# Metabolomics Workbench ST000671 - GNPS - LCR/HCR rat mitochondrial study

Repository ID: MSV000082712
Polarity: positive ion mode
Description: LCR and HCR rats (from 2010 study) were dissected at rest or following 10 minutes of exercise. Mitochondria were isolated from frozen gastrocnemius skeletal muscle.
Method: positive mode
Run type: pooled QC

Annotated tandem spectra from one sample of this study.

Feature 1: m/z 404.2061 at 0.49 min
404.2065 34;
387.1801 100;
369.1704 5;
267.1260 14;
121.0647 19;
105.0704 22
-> C22H30NO6+; most likely C22H26O6 as [M+NH4]+. No structure assigned.
Fragment ions: 404.2065 precursor | 387.1801 C22H27O6+ (NH3 lost) | 369.1704 C22H25O5+ (H2O + NH3 lost) | 267.1260 C17H17NO2+• | 121.0647 C8H9O+ | 105.0704 C8H9+
Chance of each structure for C22H26O6 [M+NH4]+: 47% Cc1ccc(C2OC3COC(c4ccc(C)cc4)OC3C(C(O)CO)O2)cc1 | 6% Cc1cccc(C2OC3COC(c4cccc(C)c4)OC3C(C(O)CO)O2)c1 | 5% Cc1ccccc1C1OC2COC(c3ccccc3C)OC2C(C(O)CO)O1 | 4% Cc1ccc(C2OCC(C3OC(c4ccc(C)cc4)OC3C(O)CO)O2)cc1 | 38% other

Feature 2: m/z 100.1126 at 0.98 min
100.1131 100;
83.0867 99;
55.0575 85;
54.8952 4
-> The ion is C6H14N+. Likely class: Organonitrogen compounds.
Fragment ions: 100.1131 precursor | 83.0867 C6H11+ (NH3 lost)

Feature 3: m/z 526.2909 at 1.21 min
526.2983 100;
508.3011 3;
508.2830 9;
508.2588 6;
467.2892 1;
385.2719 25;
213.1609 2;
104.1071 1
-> Level 3: LPE 22:6 | C27H44NO7P | [M+H]+. Double-bond position and branching are not determined.
Fragment ions: 526.2983 precursor | 508.2830 C27H43NO6P+ (H2O lost) | 508.2588 C27H41O7P+• | 467.2892 C26H44O5P+ (CHNO2 lost)

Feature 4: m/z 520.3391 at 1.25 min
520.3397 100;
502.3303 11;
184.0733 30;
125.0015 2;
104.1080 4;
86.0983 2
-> LPC 18:2, C26H50NO7P, [M+H]+; lysophosphatidylcholine by its class-specific fragments.
Fragment ions: 520.3397 precursor | 502.3303 C26H49NO6P+ (H2O lost) | 184.0733 C5H15NO4P+ | 104.1080 C5H14NO+

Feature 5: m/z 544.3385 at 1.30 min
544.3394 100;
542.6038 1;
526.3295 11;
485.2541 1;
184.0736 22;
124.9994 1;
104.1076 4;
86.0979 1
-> Lipid: LPC 20:4 (C28H50NO7P, [M+H]+). The chain is known only by its carbons and double bonds.
Fragment ions: 544.3394 precursor | 526.3295 C28H49NO6P+ (H2O lost) | 184.0736 C5H15NO4P+ | 124.9994 C2H6O4P+ | 104.1076 C5H14NO+

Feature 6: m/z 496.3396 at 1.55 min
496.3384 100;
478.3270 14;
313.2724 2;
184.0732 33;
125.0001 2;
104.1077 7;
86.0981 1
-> Fragments are those of a lysophosphatidylcholine. Mass fits LPC 16:0, C24H50NO7P, as [M+H]+.
Fragment ions: 496.3384 precursor | 478.3270 C24H49NO6P+ (H2O lost) | 313.2724 C19H37O3+ | 184.0732 C5H15NO4P+ | 125.0001 C2H6O4P+ | 104.1077 C5H14NO+

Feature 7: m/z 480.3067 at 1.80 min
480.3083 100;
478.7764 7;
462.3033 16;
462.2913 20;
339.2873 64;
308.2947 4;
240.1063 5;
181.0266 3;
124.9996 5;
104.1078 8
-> LPE 18:1, C23H46NO7P, [M+H]+; lysophosphatidylethanolamine by its class-specific fragments.
Fragment ions: 480.3083 precursor | 339.2873 C21H39O3+ | 308.2947 C20H38NO+ | 181.0266 C5H10O5P+

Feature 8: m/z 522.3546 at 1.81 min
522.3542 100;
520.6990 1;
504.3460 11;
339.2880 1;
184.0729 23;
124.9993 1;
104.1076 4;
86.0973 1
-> LPC 18:1, C26H52NO7P, [M+H]+; lysophosphatidylcholine by its class-specific fragments. Double-bond position and branching are not determined.
Fragment ions: 522.3542 precursor | 504.3460 C26H51NO6P+ (H2O lost) | 339.2880 C21H39O3+ | 184.0729 C5H15NO4P+ | 124.9993 C2H6O4P+ | 104.1076 C5H14NO+ | 86.0973 C5H12N+

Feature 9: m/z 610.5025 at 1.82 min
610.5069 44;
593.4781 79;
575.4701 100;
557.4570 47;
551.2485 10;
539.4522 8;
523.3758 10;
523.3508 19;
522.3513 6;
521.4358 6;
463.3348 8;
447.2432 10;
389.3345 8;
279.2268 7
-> C36H68NO6+; most likely C36H64O6 as [M+NH4]+. No structure assigned.
Fragment ions: 610.5069 precursor | 593.4781 C36H65O6+ (NH3 lost) | 575.4701 C36H63O5+ (H2O + NH3 lost) | 557.4570 C36H61O4+ (2 H2O + NH3 lost) | 521.4358 C36H57O2+ (H11NO4 lost)

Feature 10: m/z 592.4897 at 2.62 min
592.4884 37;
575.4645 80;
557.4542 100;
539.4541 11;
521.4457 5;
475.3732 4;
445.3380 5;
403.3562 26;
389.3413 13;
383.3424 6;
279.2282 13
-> C36H66NO5+; most likely C36H62O5 as [M+NH4]+. No structure assigned.
Fragment ions: 592.4884 precursor | 575.4645 C36H63O5+ (NH3 lost) | 557.4542 C36H61O4+ (H2O + NH3 lost) | 403.3562 C27H47O2+ | 389.3413 C26H45O2+

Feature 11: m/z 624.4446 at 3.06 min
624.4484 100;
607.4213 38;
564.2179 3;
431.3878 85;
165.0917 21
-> C35H62NO8+; most likely C35H58O8 as [M+NH4]+. No structure assigned. Likely class: Prenol lipids.
Fragment ions: 624.4484 precursor | 607.4213 C35H59O8+ (NH3 lost) | 431.3878 C29H51O2+ | 165.0917 C10H13O2+
Chance of each structure for C35H58O8 [M+NH4]+: 23% Cc1c(C)c2c(c(C)c1OC1OC(C(=O)O)C(O)C(O)C1O)CCC(C)(CCCC(C)CCCC(C)CCCC(C)C)O2 (in silico) | 77% other

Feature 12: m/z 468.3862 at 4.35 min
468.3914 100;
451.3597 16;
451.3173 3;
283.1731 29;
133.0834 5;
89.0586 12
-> C24H54NO7+; most likely C24H50O7 as [M+NH4]+. No structure assigned.
Fragment ions: 468.3914 precursor | 451.3597 C24H51O7+ (NH3 lost) | 283.1731 C12H27O7+
Chance of each structure for C24H50O7 [M+NH4]+: 45% Hexaethylene glycol monododecyl ether, CCCCCCCCCCCCOCCOCCOCCOCCOCCOCCO | 4% CCCCCCCCCCC(C)OCCOCCOCCOCCOCCOCCO (in silico) | 3% CCCCCCCC(CCCC)OCCOCCOCCOCCOCCOCCO | 48% other

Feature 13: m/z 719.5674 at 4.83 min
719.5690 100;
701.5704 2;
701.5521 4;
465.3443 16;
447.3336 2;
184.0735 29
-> C39H80N2O7P+; most likely C39H79N2O7P as [M+H]+. No structure assigned.
Fragment ions: 719.5690 precursor | 465.3443 C23H50N2O5P+ | 184.0735 C5H15NO4P+

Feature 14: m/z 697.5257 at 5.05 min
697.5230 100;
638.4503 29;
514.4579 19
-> [M+Na]+ of SM 32:1;O2, C37H75N2O6P.
Fragment ions: 697.5230 precursor | 638.4503 C34H66NNaO6P+ (C3H9N lost) | 514.4579 C32H61NNaO2+

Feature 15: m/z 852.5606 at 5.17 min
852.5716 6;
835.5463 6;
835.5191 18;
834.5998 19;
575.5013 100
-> Level 3: PI 34:2 | C43H79O13P | [M+NH4]+.
Fragment ions: 575.5013 C37H67O4+

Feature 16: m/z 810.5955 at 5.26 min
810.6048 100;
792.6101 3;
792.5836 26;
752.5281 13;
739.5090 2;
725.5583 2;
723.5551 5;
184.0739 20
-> Fragments are those of a phosphatidylcholine. Mass fits PC 38:4, C46H84NO8P, as [M+H]+.
Fragment ions: 810.6048 precursor | 752.5281 C42H75NO8P+ (C4H10 lost) | 184.0739 C5H15NO4P+

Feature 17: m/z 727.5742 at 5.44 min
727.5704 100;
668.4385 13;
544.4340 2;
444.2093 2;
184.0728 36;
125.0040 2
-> Lipid: SM 36:3;O2 (C41H79N2O6P, [M+H]+).
Fragment ions: 727.5704 precursor | 184.0728 C5H15NO4P+

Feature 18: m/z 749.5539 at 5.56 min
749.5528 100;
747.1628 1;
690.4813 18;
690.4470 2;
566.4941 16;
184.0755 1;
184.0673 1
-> C41H79N2NaO6P+; most likely C41H79N2O6P as [M+Na]+. No structure assigned. Likely class: Sphingolipids.
Fragment ions: 749.5528 precursor | 690.4813 C38H70NNaO6P+ (C3H9N lost) | 184.0755 C12H10NO+

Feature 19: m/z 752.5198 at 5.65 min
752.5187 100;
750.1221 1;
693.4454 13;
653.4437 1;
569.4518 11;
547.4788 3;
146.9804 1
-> C40H76NNaO8P+; most likely C40H76NO8P as [M+Na]+. No structure assigned. Likely class: Glycerophospholipids.
Fragment ions: 752.5187 precursor | 693.4454 C37H67NaO8P+ (C3H9N lost)

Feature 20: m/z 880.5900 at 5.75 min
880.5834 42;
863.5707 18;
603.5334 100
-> [M+NH4]+ of PI 36:2, C45H83O13P (rule-based lipid annotation). Sum composition; the individual chains are not resolved.
Fragment ions: 880.5834 precursor | 863.5707 C45H84O13P+ (NH3 lost) | 603.5334 C39H71O4+

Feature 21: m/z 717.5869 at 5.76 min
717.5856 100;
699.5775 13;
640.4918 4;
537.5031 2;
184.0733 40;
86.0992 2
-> sphingomyelin; SM 35:1;O2; C40H81N2O6P; [M+H]+. Sum composition; the individual chains are not resolved.
Fragment ions: 717.5856 precursor | 699.5775 C40H80N2O5P+ (H2O lost) | 184.0733 C5H15NO4P+

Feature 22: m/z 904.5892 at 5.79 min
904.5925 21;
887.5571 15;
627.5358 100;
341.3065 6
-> [M+NH4]+ of PI 38:4, C47H83O13P (rule-based lipid annotation). Sum composition; the individual chains are not resolved.
Fragment ions: 904.5925 precursor | 627.5358 C41H71O4+ | 341.3065 C21H41O3+

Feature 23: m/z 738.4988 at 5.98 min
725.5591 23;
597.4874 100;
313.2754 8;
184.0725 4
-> The ion is C41H73NO8P+. Likely class: Glycerophospholipids.
Fragment ions: 597.4874 C39H65O4+ | 313.2754 C19H37O3+ | 184.0725 C5H15NO4P+

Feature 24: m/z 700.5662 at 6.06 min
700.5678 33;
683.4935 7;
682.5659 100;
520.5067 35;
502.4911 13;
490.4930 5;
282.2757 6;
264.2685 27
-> Tentative: HexCer 18:1;O2/16:0 (C40H77NO8, [M+H]+). Double-bond positions are not determined. Compound class: hexosylceramide.
Fragment ions: 700.5678 precursor | 682.5659 C40H76NO7+ (H2O lost) | 520.5067 C34H66NO2+ | 264.2685 C18H34N+

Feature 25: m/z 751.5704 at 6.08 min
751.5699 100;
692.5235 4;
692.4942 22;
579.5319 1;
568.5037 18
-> [M+Na]+ of SM 36:2;O2, C41H81N2O6P.
Fragment ions: 751.5699 precursor | 692.4942 C38H72NNaO6P+ (C3H9N lost)

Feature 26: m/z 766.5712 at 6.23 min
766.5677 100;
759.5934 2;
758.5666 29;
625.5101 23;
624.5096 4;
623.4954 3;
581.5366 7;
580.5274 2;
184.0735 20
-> [M+H]+ of PC O-36:5, C44H80NO7P (rule-based lipid annotation). Sum composition; the individual chains are not resolved.
Fragment ions: 766.5677 precursor | 624.5096 C37H71NO4P+ | 580.5274 C36H70NO4+ | 184.0735 C5H15NO4P+

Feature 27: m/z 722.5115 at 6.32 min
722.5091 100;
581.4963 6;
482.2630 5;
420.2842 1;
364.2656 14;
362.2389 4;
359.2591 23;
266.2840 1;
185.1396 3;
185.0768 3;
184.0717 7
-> The ion is C41H73NO7P+. Likely class: Glycerophospholipids.
Fragment ions: 722.5091 precursor | 581.4963 C39H65O3+ | 364.2656 C25H34NO+ | 359.2591 C23H35O3+ | 266.2840 C18H36N+

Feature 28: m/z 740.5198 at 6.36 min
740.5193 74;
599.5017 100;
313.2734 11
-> The ion is C41H75NO8P+. Likely class: Glycerophospholipids.
Fragment ions: 740.5193 precursor | 599.5017 C39H67O4+ | 313.2734 C19H37O3+

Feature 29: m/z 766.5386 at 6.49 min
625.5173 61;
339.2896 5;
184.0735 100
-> The ion is C43H77NO8P+. Likely class: Glycerophospholipids.
Fragment ions: 339.2896 C21H39O3+ | 184.0735 C5H15NO4P+

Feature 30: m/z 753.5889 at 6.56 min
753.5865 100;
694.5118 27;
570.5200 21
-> [M+Na]+ of SM 36:1;O2, C41H83N2O6P.
Fragment ions: 753.5865 precursor | 694.5118 C38H74NNaO6P+ (C3H9N lost)

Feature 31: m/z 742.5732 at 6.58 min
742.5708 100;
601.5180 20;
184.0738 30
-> [M+H]+ of PC O-34:3, C42H80NO7P (rule-based lipid annotation). Only the total of carbons and double bonds is known.
Fragment ions: 742.5708 precursor | 601.5180 C39H69O4+ | 184.0738 C5H15NO4P+

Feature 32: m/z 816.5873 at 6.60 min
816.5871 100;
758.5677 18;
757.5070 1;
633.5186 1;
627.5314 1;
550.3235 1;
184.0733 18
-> [M+H]+ of PC O-40:8, C48H82NO7P (rule-based lipid annotation).
Fragment ions: 816.5871 precursor | 627.5314 C41H71O4+ | 184.0733 C5H15NO4P+

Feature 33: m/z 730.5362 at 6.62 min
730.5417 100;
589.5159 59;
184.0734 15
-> The ion is C40H77NO8P+. Likely class: Glycerophospholipids.
Fragment ions: 730.5417 precursor | 589.5159 C38H69O4+ | 184.0734 C5H15NO4P+
